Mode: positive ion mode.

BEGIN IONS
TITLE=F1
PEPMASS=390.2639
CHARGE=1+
56.050 1 C3H6N+
57.071 2 C4H9+
57.896 1
62.061 2 C2H8NO+
69.070 1 C5H9+
70.065 3 C4H8N+
71.086 3 C5H11+
72.081 2 C4H10N+
74.060 15 C3H8NO+
84.081 1 C5H10N+
86.060 3 C4H8NO+
86.097 9 C5H12N+
91.930 1
97.065 1 C6H9O+
104.071 1 C4H10NO2+
112.076 7 C6H10NO+
120.081 4 C8H10N+
121.065 1 C8H9O+
126.092 1 C7H12NO+
130.087 15 C6H12NO2+
149.023 19 C8H5O3+
163.113 1
166.045 1
167.034 1 C8H7O4+
173.129 1
209.132 1 C16H17+
267.174 1
293.189 1
311.199 3
354.243 4 C23H32NO2+ (loss of 2 H2O)
372.255 8 C23H34NO3+ (loss of H2O)
390.264 100 C23H36NO4+ (precursor)
END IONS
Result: Composition C23H36NO4+; not identified further. Likely class: Steroids and steroid derivatives. RT = 206 s

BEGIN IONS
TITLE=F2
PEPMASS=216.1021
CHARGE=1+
85.029 32 C4H5O2+
91.054 74 C7H7+
95.085 4 C7H11+
100.076 4 C5H10NO+
117.070 9 C9H9+ (loss of C4H5NO2)
143.086 5 C11H11+ (loss of C2H3NO2)
155.073 6
156.081 19 C11H10N+ (loss of C2H4O2)
157.027 5
167.149 3
170.097 6 C12H12N+ (loss of CH2O2)
172.076 6 C11H10NO+ (loss of C2H4O)
173.084 20 C11H11NO+•
174.092 23 C11H12NO+ (loss of C2H2O)
198.092 7 C13H12NO+ (loss of H2O)
198.151 5
198.185 9
216.102 100 C13H14NO2+ (precursor)
END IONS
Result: Composition C13H14NO2+; not identified further. RT = 208 s

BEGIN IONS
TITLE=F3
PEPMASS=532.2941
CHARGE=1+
70.065 41 C4H8N+
72.081 16 C4H10N+
84.045 6 C4H6NO+
84.081 10 C5H10N+
86.097 58 C5H12N+
93.070 5 C7H9+
95.085 13 C7H11+
110.071 11
120.081 26 C8H10N+
126.022 100 C2H8NO3S+
129.102 5
133.101 4 C10H13+
136.077 4 C8H10NO+
145.101 6 C11H13+
157.101 6 C12H13+
159.116 12 C12H15+
173.133 4
175.112 5 C12H15O+
185.132 4
199.148 6 C15H19+
208.064 38 C7H14NO4S+
209.132 6 C16H17+
211.148 5 C16H19+
215.140 6
225.162 4
227.144 10 C16H19O+
241.158 5
317.227 19 C24H29+
335.237 67 C24H31O+
336.241 4
353.247 27 C24H33O2+
460.250 27 C23H40O7S+•
462.266 6
478.263 29 C26H40NO5S+ (loss of 3 H2O)
479.262 4
496.273 6 C26H42NO6S+ (loss of 2 H2O)
END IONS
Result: C26H46NO8S+; most likely C26H45NO8S as [M+H]+. No structure assigned. Likely class: Steroids and steroid derivatives. RT = 208 s.
Ranked candidates for C26H45NO8S [M+H]+: CC(CCC(=O)NCCS(=O)(=O)O)C1CCC2(O)C3C(O)CC4CC(O)CC(O)C4(C)C3CCC12C (0.04) | CC(CCC(=O)NCCS(=O)(=O)O)C1CCC2C3C(O)C(O)C4CC(O)CCC4(C)C3CC(O)C12C (in silico) (0.03) | CC(CCC(=O)NCCS(=O)(=O)O)C1C(O)CC2C3C(O)C(O)C4CC(O)CCC4(C)C3CCC21C (in silico) (0.03) | none of these (0.90)

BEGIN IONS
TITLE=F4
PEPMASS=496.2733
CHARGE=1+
70.065 7 C4H8N+
72.081 5 C4H10N+
81.070 5 C6H9+
86.097 11 C5H12N+
93.070 4
95.086 7 C7H11+
105.070 3
107.086 3
108.011 3
119.086 3
120.081 14 C8H10N+
121.101 4
126.022 100 C2H8NO3S+
129.102 4
131.086 3
135.117 4 C10H15+
145.101 5 C11H13+
147.117 5 C11H15+
157.101 9 C12H13+
159.117 9 C12H15+
161.133 3
171.117 3
173.132 4
175.111 5 C12H15O+
177.128 3
183.117 3
197.133 5 C15H17+
208.064 5 C7H14NO4S+
211.148 3
307.242 3
317.227 5 C24H29+
335.237 14 C24H31O+
353.248 12 C24H33O2+
371.258 4
460.254 5
478.267 4
END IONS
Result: C26H42NO6S+; most likely C26H41NO6S as [M+H]+. No structure assigned. Likely class: Steroids and steroid derivatives. RT = 209 s

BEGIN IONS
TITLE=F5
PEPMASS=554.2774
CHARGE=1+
70.065 16 C4H8N+
72.081 9 C4H10N+
84.081 5 C5H10N+
86.097 18 C5H12N+
120.081 6 C8H10N+
129.102 4
148.004 100
393.240 5
411.249 9
482.233 4
500.243 4
518.255 12
536.268 13
END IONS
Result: Tentative composition C26H45NNaO8S+. Likely class: Steroids and steroid derivatives. RT = 210 s.
Ranked candidates for C26H45NO8S [M+Na]+: CC(CCC(=O)NCCS(=O)(=O)O)C1CCC2C3C(O)CC4C(O)C(O)CCC4(C)C3CC(O)C12C (0.05) | CC(CCC(=O)NCCS(=O)(=O)O)C1CCC2(O)C3C(O)CC4CC(O)CC(O)C4(C)C3CCC12C (0.04) | CC(CCC(=O)NCCS(=O)(=O)O)C1CCC2C3C(O)C(O)C4CC(O)CCC4(C)C3CC(O)C12C (in silico) (0.03) | none of these (0.88)

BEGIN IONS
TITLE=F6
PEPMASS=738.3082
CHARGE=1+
70.066 10 C4H8N+
72.081 3
74.060 5 C3H8NO+
84.044 6 C4H6NO+
86.060 3
86.097 9 C5H12N+
114.055 3
120.081 100 C8H10N+
129.102 2
159.078 5 C6H11N2O3+
159.092 6 C10H11N2+
188.071 14 C11H10NO2+
205.096 11 C11H13N2O2+
210.087 2
217.098 2
256.093 2
261.124 7 C14H17N2O3+
263.103 20 C13H15N2O4+
306.144 6 C15H20N3O4+
320.123 11
345.155 3
375.165 2
376.150 6
433.173 3
END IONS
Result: Composition C35H44N7O11+; not identified further. Likely class: Polypeptides. RT = 219 s

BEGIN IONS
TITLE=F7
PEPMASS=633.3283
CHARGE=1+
56.050 9 C3H6N+
70.065 9 C4H8N+
72.081 24 C4H10N+
86.097 72 C5H12N+
91.925 2
104.053 100 C4H10NS+
116.071 8 C5H10NO2+
118.086 28 C5H12NO2+
126.022 3
132.102 5 C6H14NO2+
145.061 2
173.128 2
201.124 7 C9H17N2O3+
217.137 6 C10H21N2OS+
245.096 35
330.185 3
358.180 13 C16H28N3O4S+
END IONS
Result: C27H49N6O9S+; most likely C27H48N6O9S as [M+H]+. No structure assigned. RT = 220 s

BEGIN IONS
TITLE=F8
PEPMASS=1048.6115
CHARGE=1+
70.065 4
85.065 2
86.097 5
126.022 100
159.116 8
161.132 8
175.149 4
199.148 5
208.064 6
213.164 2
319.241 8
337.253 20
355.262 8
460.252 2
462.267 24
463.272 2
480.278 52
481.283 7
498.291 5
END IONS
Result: Not annotated. RT = 222 s

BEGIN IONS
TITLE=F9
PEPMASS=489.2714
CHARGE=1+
70.066 100 C4H8N+
86.097 42 C5H12N+
120.081 5 C8H10N+
263.139 70 C14H19N2O3+
264.143 3
END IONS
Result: Composition C25H37N4O6+; not identified further. RT = 229 s

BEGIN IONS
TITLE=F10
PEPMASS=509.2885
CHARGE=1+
60.081 30 C3H10N+
69.070 3
70.065 6 C4H8N+
72.081 4 C4H10N+
85.029 92 C4H5O2+
86.097 15 C5H12N+
95.086 8 C7H11+
120.081 25 C8H10N+
121.101 3
126.022 58 C2H8NO3S+
134.045 5 C4H8NO4+
144.102 29 C7H14NO2+
162.113 4 C7H16NO3+
177.164 8 C13H21+
187.148 5 C14H19+
188.782 4
194.190 4
195.175 13 C13H23O+
240.196 4 C14H26NO2+
246.229 3
259.189 27
330.174 6 C16H28NO4S+
348.186 7
348.704 4
383.291 11 C21H39N2O4+
384.274 61 C21H38NO5+
385.282 12
509.291 100 C23H45N2O8S+ (precursor)
END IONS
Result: C23H45N2O8S+; most likely C23H44N2O8S as [M+H]+. No structure assigned. RT = 229 s.
Ranked candidates for C23H44N2O8S [M+H]+: C[N+](C)(C)CC(CC(=O)[O-])OC(=O)CCCCCCCCCCCCC(=O)NCCS(=O)(=O)O (in silico) (0.22) | none of these (0.78)

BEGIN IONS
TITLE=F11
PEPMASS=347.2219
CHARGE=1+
81.070 5 C6H9+
93.070 3 C7H9+
95.086 3 C7H11+
97.065 3 C6H9O+
105.070 4 C8H9+
107.086 3 C8H11+
109.101 2 C8H13+
112.961 2
119.086 3 C9H11+
121.065 29 C8H9O+
121.101 3 C9H13+
133.101 8 C10H13+
135.081 3 C9H11O+
135.117 3 C10H15+
137.096 2 C9H13O+
145.101 4 C11H13+
147.080 10 C10H11O+
147.118 3
149.096 3 C10H13O+
159.117 4 C12H15+
163.112 13 C11H15O+
169.944 2
171.118 3 C13H15+
173.097 3 C12H13O+
187.112 2 C13H15O+
189.128 2 C13H17O+
212.165 2
239.145 2
267.173 3
269.192 2
293.189 3 C21H25O+ (loss of 3 H2O)
303.194 9
311.201 5 C21H27O2+ (loss of 2 H2O)
347.222 100 C21H31O4+ (precursor)
END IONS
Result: C21H31O4+; most likely C21H30O4 as [M+H]+. No structure assigned. Likely class: Steroids and steroid derivatives. RT = 233 s.
Ranked candidates for C21H30O4 [M+H]+: CC(=O)C1(O)CCC2C3CC=C4CC(=O)CCC4(C)C3C(O)CC21C (0.30) | UNII-5TTW07O3PA, CC12CCC(=O)C=C1CCC1C2C(=O)CC2(C)C(C(O)CO)CCC12 (0.13) | none of these (0.57)

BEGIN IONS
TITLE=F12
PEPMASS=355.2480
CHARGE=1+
55.055 22 C4H7+
67.055 11 C5H7+
79.054 10 C6H7+
81.070 13 C6H9+
83.049 26 C5H7O+
91.054 10 C7H7+
93.070 25 C7H9+
95.086 14 C7H11+
101.060 100 C5H9O2+
105.070 11 C8H9+
107.085 18 C8H11+
109.101 15 C8H13+
111.044 99 C6H7O2+
117.070 6 C9H9+
119.086 25 C9H11+
121.065 6 C8H9O+
121.101 18 C9H13+
129.055 70 C6H9O3+
131.086 5 C10H11+
133.101 9 C10H13+
135.117 14 C10H15+
147.065 36 C6H11O4+
149.133 5 C11H17+
157.101 6 C12H13+
159.117 7 C12H15+
175.148 72 C13H19+
191.180 28 C14H23+
193.159 36 C13H21O+
217.159 12
255.211 9 C19H27+
259.119 10
301.216 15 C20H29O2+ (loss of 3 H2O)
305.069 10
319.227 20 C20H31O3+ (loss of 2 H2O)
337.237 14 C20H33O4+ (loss of H2O)
355.249 16 C20H35O5+ (precursor)
END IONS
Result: Composition C20H35O5+; not identified further. RT = 241 s.
Ranked candidates for C20H34O5 [M+H]+: CCCCCCC=CC1C(O)CC(O)C1CC(=O)CCCCC(=O)O (0.10) | CCCCCC(O)C=CC1CCC(O)C1CC(=O)CCCCC(=O)O (in silico) (0.09) | 6-beta-Prostaglandin I1, CCCCCC(O)C=CC1C(O)CC2OC(CCCCC(=O)O)CC21 (0.08) | none of these (0.73)

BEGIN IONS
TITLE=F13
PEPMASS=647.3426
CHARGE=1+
56.050 11 C3H6N+
69.070 2
86.097 72 C5H12N+
104.053 100 C4H10NS+
132.102 3
146.118 11 C7H16NO2+
201.124 6 C9H17N2O3+
203.139 4 C9H19N2O3+
217.138 5 C10H21N2OS+
245.096 34
290.172 2
330.185 7
332.164 3
337.253 2
358.180 15 C16H28N3O4S+
445.212 3
462.268 4
END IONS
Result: C28H51N6O9S+; most likely C28H50N6O9S as [M+H]+. No structure assigned. RT = 242 s

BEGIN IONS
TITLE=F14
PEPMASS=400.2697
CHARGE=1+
60.081 11 C3H10N+
67.055 3 C5H7+
69.070 7 C5H9+
71.086 3 C5H11+
79.054 2 C6H7+
81.070 9 C6H9+
83.085 3 C6H11+
85.029 22 C4H5O2+
86.006 3
91.054 3 C7H7+
93.070 7 C7H9+
95.086 15 C7H11+
97.065 3 C6H9O+
105.070 4 C8H9+
107.085 4 C8H11+
109.101 7 C8H13+
119.086 10 C9H11+
121.101 4 C9H13+
122.027 2
129.054 3 C6H9O3+
132.012 22
133.101 3 C10H13+
135.117 11 C10H15+
144.102 5 C7H14NO2+
153.037 4
153.127 9 C10H17O+
161.133 14 C12H17+
165.090 2
179.143 8 C12H19O+
197.154 3 C12H21O2+
221.152 2
239.164 3 C14H23O3+
268.101 3
284.879 2
286.111 50
400.270 100 C21H38NO6+ (precursor)
END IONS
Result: Level 3: CAR 14:2;O2 | C21H37NO6 | [M+H]+. RT = 243 s

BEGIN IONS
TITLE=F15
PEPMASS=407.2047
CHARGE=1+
62.003 3
79.055 3
84.081 68 C5H10N+
95.086 17 C7H11+
123.081 100 C8H11O+
129.102 27 C6H13N2O+
130.086 6 C6H12NO2+
147.114 3
171.084 67 C9H15OS+
171.114 5 C8H15N2O2+
189.124 25 C8H17N2O3+
206.153 4
219.088 86 C10H19OS2+
220.089 4
254.157 33 C14H24NOS+
280.929 3
302.160 16
317.189 3
341.188 4
359.200 31 C17H31N2O4S+ (loss of CH4S)
389.192 5 C18H33N2O3S2+ (loss of H2O)
407.205 13 C18H35N2O4S2+ (precursor)
END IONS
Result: C18H35N2O4S2+; most likely C18H34N2O4S2 as [M+H]+. No structure assigned. Likely class: Carboxylic acids and derivatives. RT = 248 s.
Ranked candidates for C18H34N2O4S2 [M+H]+: CSCCC(CCCCC(=O)NCCCCC(NC(C)=O)C(=O)O)SC (in silico) (0.12) | none of these (0.88)

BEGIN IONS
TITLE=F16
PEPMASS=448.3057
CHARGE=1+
76.040 100 C2H6NO2+
81.070 6 C6H9+
85.065 8 C5H9O+
93.070 5 C7H9+
95.086 14 C7H11+
105.069 5 C8H9+
107.086 6 C8H11+
121.102 7 C9H13+
133.101 5 C10H13+
135.117 5 C10H15+
145.101 6 C11H13+
147.117 16 C11H15+
155.086 4 C12H11+
157.102 6 C12H13+
158.081 6 C7H12NO3+
159.117 31 C12H15+
161.133 25 C12H17+
173.133 15 C13H17+
175.148 4 C13H19+
185.134 13 C14H17+
189.128 4
199.148 15 C15H19+
209.133 8 C16H17+
211.148 6 C16H19+
213.164 6 C16H21+
223.148 5 C17H19+
227.181 4
319.242 24 C24H31+
337.252 44 C24H33O+
355.265 24 C24H35O2+ (loss of C2H7NO3)
395.295 5
408.876 4
412.285 20 C26H38NO3+ (loss of 2 H2O)
413.298 6
430.296 53 C26H40NO4+ (loss of H2O)
431.300 6
END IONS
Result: C26H42NO5+; most likely C26H41NO5 as [M+H]+. No structure assigned. Likely class: Steroids and steroid derivatives. RT = 249 s.
Ranked candidates for C26H41NO5 [M+H]+: 7-oxo-glycolithocholate, CC(CCC(=O)NCC(=O)O)C1CCC2C3C(=O)CC4CC(O)CCC4(C)C3CCC12C (0.18) | CC(CCC(=O)NCC(=O)O)C1CCC2C3CC(=O)C4CC(O)CCC4(C)C3CCC12C (in silico) (0.03) | none of these (0.79)

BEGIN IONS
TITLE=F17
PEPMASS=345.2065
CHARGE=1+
60.983 2
81.070 3 C6H9+
97.065 3 C6H9O+
119.086 4 C9H11+
121.065 38 C8H9O+
123.117 4 C9H15+
131.086 2 C10H11+
133.101 3 C10H13+
135.081 8 C9H11O+
141.128 2 C9H17O+
147.080 4 C10H11O+
147.117 3 C11H15+
159.117 3 C12H15+
163.112 4 C11H15O+
173.096 4 C12H13O+
175.112 3 C12H15O+
301.181 12 C19H25O3+ (loss of C2H4O)
309.185 3 C21H25O2+ (loss of 2 H2O)
327.196 8 C21H27O3+ (loss of H2O)
345.207 100 C21H29O4+ (precursor)
END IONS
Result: Composition C21H29O4+; not identified further. Likely class: Steroids and steroid derivatives. RT = 250 s

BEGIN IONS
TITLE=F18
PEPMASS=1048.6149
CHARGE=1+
70.065 13 C4H8N+
72.081 7 C4H10N+
84.045 2
84.081 5 C5H10N+
86.097 14 C5H12N+
110.071 2
120.081 6 C8H10N+
126.022 30 C2H8NO3S+
129.102 8 C6H13N2O+
159.117 6 C12H15+
183.118 2
185.133 2
199.148 6 C15H19+
208.064 10 C7H14NO4S+
209.133 12
213.164 6 C16H21+
227.144 15 C16H19O+
227.180 5 C17H23+
241.196 2
319.242 25
337.253 40
338.257 5
462.268 100
463.271 13
480.279 30
498.290 18
516.299 6 C26H46NO7S+
END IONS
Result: Composition C52H94N3O14S2+; not identified further. Another ion of the same compound would help confirm this. RT = 252 s
